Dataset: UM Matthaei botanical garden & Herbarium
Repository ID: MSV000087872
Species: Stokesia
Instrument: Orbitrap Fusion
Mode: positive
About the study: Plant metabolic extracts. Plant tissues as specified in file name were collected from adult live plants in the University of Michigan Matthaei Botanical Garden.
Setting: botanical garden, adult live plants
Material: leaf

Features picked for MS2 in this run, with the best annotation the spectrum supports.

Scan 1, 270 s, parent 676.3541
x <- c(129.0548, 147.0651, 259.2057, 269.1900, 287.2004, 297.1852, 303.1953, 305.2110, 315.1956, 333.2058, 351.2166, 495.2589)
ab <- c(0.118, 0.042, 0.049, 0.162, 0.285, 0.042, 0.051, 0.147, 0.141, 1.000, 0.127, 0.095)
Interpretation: C32H54NO14+; most likely C32H50O14 as [M+NH4]+. No structure assigned. Likely class: Prenol lipids. Confidence 0.95.
Peak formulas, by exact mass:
129.0548 = C6H9O3+
147.0651 = C6H11O4+
259.2057 = C18H27O+
269.1900 = C19H25O+
287.2004 = C19H27O2+
297.1852 = C20H25O2+
303.1953 = C19H27O3+
305.2110 = C19H29O3+
315.1956 = C20H27O3+
333.2058 = C20H29O4+
351.2166 = C20H31O5+
495.2589 = C26H39O9+

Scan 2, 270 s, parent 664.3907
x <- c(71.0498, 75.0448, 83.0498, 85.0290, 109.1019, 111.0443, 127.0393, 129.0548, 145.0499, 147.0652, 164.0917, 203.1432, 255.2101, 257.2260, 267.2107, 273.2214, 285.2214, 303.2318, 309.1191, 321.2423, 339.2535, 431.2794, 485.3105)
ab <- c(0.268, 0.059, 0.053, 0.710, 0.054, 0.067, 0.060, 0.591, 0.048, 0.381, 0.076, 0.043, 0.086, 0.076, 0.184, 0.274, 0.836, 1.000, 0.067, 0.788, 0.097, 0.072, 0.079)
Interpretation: C32H58NO13+; most likely C32H54O13 as [M+NH4]+. No structure assigned. Likely class: Prenol lipids. Confidence 0.99.
Peak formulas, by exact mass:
71.0498 = C4H7O+
75.0448 = C3H7O2+
83.0498 = C5H7O+
85.0290 = C4H5O2+
109.1019 = C8H13+
111.0443 = C6H7O2+
127.0393 = C6H7O3+
129.0548 = C6H9O3+
145.0499 = C6H9O4+
147.0652 = C6H11O4+
164.0917 = C6H14NO4+
203.1432 = C14H19O+
255.2101 = C19H27+
257.2260 = C19H29+
267.2107 = C20H27+
273.2214 = C19H29O+
285.2214 = C20H29O+
303.2318 = C20H31O2+
309.1191 = C12H21O9+
321.2423 = C20H33O3+
339.2535 = C20H35O4+
485.3105 = C26H45O8+

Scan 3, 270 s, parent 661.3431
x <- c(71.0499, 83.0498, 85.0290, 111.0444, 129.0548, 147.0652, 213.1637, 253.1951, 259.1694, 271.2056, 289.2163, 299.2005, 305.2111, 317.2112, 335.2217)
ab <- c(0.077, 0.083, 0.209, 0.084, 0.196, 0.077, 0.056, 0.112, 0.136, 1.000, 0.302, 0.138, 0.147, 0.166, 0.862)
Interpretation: Composition C32H53O14+; not identified further. Likely class: Prenol lipids. Confidence 0.99.
Peak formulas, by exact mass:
71.0499 = C4H7O+
83.0498 = C5H7O+
85.0290 = C4H5O2+
111.0444 = C6H7O2+
129.0548 = C6H9O3+
147.0652 = C6H11O4+
213.1637 = C16H21+
253.1951 = C19H25+
259.1694 = C17H23O2+
271.2056 = C19H27O+
289.2163 = C19H29O2+
299.2005 = C20H27O2+
305.2111 = C19H29O3+
317.2112 = C20H29O3+
335.2217 = C20H31O4+

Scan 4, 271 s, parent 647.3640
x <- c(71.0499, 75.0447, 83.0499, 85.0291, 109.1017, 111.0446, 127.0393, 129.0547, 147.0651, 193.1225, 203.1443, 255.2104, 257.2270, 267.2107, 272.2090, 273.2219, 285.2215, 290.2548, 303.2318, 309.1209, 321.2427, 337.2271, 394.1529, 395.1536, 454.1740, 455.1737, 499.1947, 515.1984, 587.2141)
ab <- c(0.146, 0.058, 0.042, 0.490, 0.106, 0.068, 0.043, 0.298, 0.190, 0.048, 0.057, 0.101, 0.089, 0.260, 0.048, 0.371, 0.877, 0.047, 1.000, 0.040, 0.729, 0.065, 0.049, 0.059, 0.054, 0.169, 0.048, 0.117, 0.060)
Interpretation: C32H55O13+; most likely C32H54O13 as [M+H]+. No structure assigned. Likely class: Prenol lipids. Confidence 0.94.
Peak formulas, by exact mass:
71.0499 = C4H7O+
75.0447 = C3H7O2+
83.0499 = C5H7O+
85.0291 = C4H5O2+
109.1017 = C8H13+
111.0446 = C6H7O2+
127.0393 = C6H7O3+
129.0547 = C6H9O3+
147.0651 = C6H11O4+
193.1225 = C12H17O2+
203.1443 = C14H19O+
255.2104 = C19H27+
257.2270 = C19H29+
267.2107 = C20H27+
273.2219 = C19H29O+
285.2215 = C20H29O+
303.2318 = C20H31O2+
321.2427 = C20H33O3+
395.1536 = C16H27O11+

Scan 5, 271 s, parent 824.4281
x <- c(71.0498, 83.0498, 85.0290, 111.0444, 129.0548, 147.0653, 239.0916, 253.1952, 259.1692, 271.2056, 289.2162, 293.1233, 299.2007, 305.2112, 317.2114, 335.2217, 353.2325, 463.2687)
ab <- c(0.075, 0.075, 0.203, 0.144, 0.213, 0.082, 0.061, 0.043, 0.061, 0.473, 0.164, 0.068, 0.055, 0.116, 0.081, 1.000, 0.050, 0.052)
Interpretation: C38H66NO18+; most likely C38H62O18 as [M+NH4]+. No structure assigned. Confidence 0.92.
Peak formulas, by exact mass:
71.0498 = C4H7O+
83.0498 = C5H7O+
85.0290 = C4H5O2+
111.0444 = C6H7O2+
129.0548 = C6H9O3+
147.0653 = C6H11O4+
239.0916 = C12H15O5+
253.1952 = C19H25+
259.1692 = C17H23O2+
271.2056 = C19H27O+
289.2162 = C19H29O2+
293.1233 = C12H21O8+
299.2007 = C20H27O2+
305.2112 = C19H29O3+
317.2114 = C20H29O3+
335.2217 = C20H31O4+
353.2325 = C20H33O5+
463.2687 = C26H39O7+

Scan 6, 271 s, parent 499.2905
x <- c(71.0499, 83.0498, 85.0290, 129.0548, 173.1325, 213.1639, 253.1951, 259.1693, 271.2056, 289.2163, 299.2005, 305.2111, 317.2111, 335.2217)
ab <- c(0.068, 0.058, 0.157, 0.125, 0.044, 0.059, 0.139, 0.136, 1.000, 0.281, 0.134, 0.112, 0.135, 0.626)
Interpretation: C26H43O9+; most likely C26H42O9 as [M+H]+. No structure assigned. Confidence 0.90.
Peak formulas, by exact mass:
71.0499 = C4H7O+
83.0498 = C5H7O+
85.0290 = C4H5O2+
129.0548 = C6H9O3+
173.1325 = C13H17+
213.1639 = C16H21+
253.1951 = C19H25+
259.1693 = C17H23O2+
271.2056 = C19H27O+
289.2163 = C19H29O2+
305.2111 = C19H29O3+
317.2111 = C20H29O3+
335.2217 = C20H31O4+

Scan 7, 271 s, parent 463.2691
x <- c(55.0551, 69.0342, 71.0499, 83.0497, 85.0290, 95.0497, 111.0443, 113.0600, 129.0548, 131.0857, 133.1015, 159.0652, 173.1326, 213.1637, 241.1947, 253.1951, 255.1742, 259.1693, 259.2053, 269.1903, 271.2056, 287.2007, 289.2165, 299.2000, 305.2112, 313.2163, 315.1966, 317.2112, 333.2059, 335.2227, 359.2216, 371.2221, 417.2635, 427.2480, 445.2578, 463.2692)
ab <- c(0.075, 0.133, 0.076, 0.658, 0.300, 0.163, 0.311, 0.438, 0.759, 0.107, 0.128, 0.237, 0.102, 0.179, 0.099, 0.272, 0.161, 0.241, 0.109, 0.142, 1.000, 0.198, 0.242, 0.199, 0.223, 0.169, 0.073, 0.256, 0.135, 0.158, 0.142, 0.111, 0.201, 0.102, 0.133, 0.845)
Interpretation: Composition C26H39O7+; not identified further. Likely class: Prenol lipids. Confidence 1.00.
Peak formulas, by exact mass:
55.0551 = C4H7+
69.0342 = C4H5O+
71.0499 = C4H7O+
83.0497 = C5H7O+
85.0290 = C4H5O2+
95.0497 = C6H7O+
111.0443 = C6H7O2+
113.0600 = C6H9O2+
129.0548 = C6H9O3+
131.0857 = C10H11+
133.1015 = C10H13+
159.0652 = C7H11O4+
173.1326 = C13H17+
213.1637 = C16H21+
241.1947 = C18H25+
253.1951 = C19H25+
255.1742 = C18H23O+
259.1693 = C17H23O2+
259.2053 = C18H27O+
269.1903 = C19H25O+
271.2056 = C19H27O+
287.2007 = C19H27O2+
289.2165 = C19H29O2+
299.2000 = C20H27O2+
305.2112 = C19H29O3+
313.2163 = C21H29O2+
315.1966 = C20H27O3+
317.2112 = C20H29O3+
333.2059 = C20H29O4+
335.2227 = C20H31O4+
359.2216 = C22H31O4+
371.2221 = C23H31O4+
417.2635 = C25H37O5+
427.2480 = C26H35O5+
445.2578 = C26H37O6+
463.2692 = C26H39O7+ (precursor)

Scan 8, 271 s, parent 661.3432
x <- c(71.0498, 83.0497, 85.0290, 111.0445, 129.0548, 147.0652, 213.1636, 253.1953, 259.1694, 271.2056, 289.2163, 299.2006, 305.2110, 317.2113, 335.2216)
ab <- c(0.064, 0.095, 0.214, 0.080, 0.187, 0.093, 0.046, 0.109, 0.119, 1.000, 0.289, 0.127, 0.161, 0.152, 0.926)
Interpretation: C32H53O14+; most likely C32H52O14 as [M+H]+. No structure assigned. Likely class: Prenol lipids. Confidence 0.92.
Peak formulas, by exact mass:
71.0498 = C4H7O+
83.0497 = C5H7O+
85.0290 = C4H5O2+
111.0445 = C6H7O2+
129.0548 = C6H9O3+
147.0652 = C6H11O4+
213.1636 = C16H21+
253.1953 = C19H25+
259.1694 = C17H23O2+
271.2056 = C19H27O+
289.2163 = C19H29O2+
299.2006 = C20H27O2+
305.2110 = C19H29O3+
317.2113 = C20H29O3+
335.2216 = C20H31O4+

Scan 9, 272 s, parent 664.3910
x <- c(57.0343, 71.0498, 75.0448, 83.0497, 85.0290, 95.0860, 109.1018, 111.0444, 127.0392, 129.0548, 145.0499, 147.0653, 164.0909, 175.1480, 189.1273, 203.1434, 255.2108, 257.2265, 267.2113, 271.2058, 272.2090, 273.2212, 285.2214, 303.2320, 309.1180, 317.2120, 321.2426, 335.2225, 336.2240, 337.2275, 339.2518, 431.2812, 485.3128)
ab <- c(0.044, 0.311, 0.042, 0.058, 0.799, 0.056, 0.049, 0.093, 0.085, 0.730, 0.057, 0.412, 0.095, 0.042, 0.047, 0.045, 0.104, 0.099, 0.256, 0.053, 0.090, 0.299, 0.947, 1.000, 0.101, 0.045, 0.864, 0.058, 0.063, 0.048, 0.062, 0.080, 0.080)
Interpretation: C32H58NO13+; most likely C32H54O13 as [M+NH4]+. No structure assigned. Likely class: Prenol lipids. Confidence 0.99.
Peak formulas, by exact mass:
57.0343 = C3H5O+
71.0498 = C4H7O+
75.0448 = C3H7O2+
83.0497 = C5H7O+
85.0290 = C4H5O2+
95.0860 = C7H11+
109.1018 = C8H13+
111.0444 = C6H7O2+
127.0392 = C6H7O3+
129.0548 = C6H9O3+
145.0499 = C6H9O4+
147.0653 = C6H11O4+
175.1480 = C13H19+
189.1273 = C13H17O+
203.1434 = C14H19O+
255.2108 = C19H27+
257.2265 = C19H29+
267.2113 = C20H27+
271.2058 = C19H27O+
273.2212 = C19H29O+
285.2214 = C20H29O+
303.2320 = C20H31O2+
309.1180 = C12H21O9+
317.2120 = C20H29O3+
321.2426 = C20H33O3+
335.2225 = C20H31O4+
339.2518 = C20H35O4+
485.3128 = C26H45O8+

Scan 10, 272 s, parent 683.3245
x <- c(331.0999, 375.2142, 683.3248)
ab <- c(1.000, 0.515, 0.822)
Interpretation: C32H52NaO14+; most likely C32H52O14 as [M+Na]+. No structure assigned. Likely class: Prenol lipids. Confidence 1.00.
Peak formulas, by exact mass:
331.0999 = C12H20NaO9+
375.2142 = C20H32NaO5+
683.3248 = C32H52NaO14+ (precursor)

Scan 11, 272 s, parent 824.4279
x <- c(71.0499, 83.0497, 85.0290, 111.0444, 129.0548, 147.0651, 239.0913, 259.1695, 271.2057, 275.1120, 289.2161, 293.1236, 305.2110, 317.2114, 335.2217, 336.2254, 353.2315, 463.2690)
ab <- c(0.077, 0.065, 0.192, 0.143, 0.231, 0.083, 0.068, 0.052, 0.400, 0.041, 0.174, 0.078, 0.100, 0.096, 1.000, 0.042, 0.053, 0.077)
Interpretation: C38H66NO18+; most likely C38H62O18 as [M+NH4]+. No structure assigned. Confidence 0.92.
Peak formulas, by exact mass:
71.0499 = C4H7O+
83.0497 = C5H7O+
85.0290 = C4H5O2+
111.0444 = C6H7O2+
129.0548 = C6H9O3+
147.0651 = C6H11O4+
239.0913 = C12H15O5+
259.1695 = C17H23O2+
271.2057 = C19H27O+
275.1120 = C12H19O7+
289.2161 = C19H29O2+
293.1236 = C12H21O8+
305.2110 = C19H29O3+
317.2114 = C20H29O3+
335.2217 = C20H31O4+
353.2315 = C20H33O5+
463.2690 = C26H39O7+

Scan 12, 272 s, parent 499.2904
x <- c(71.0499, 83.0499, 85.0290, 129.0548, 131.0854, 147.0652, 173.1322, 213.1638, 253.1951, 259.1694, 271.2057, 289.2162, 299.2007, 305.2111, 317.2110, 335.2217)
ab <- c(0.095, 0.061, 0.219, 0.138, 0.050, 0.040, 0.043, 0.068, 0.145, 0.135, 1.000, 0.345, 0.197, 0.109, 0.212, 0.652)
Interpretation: C26H43O9+; most likely C26H42O9 as [M+H]+. No structure assigned. Confidence 0.91.
Peak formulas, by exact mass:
71.0499 = C4H7O+
83.0499 = C5H7O+
85.0290 = C4H5O2+
129.0548 = C6H9O3+
131.0854 = C10H11+
147.0652 = C6H11O4+
173.1322 = C13H17+
213.1638 = C16H21+
253.1951 = C19H25+
259.1694 = C17H23O2+
271.2057 = C19H27O+
289.2162 = C19H29O2+
305.2111 = C19H29O3+
317.2110 = C20H29O3+
335.2217 = C20H31O4+
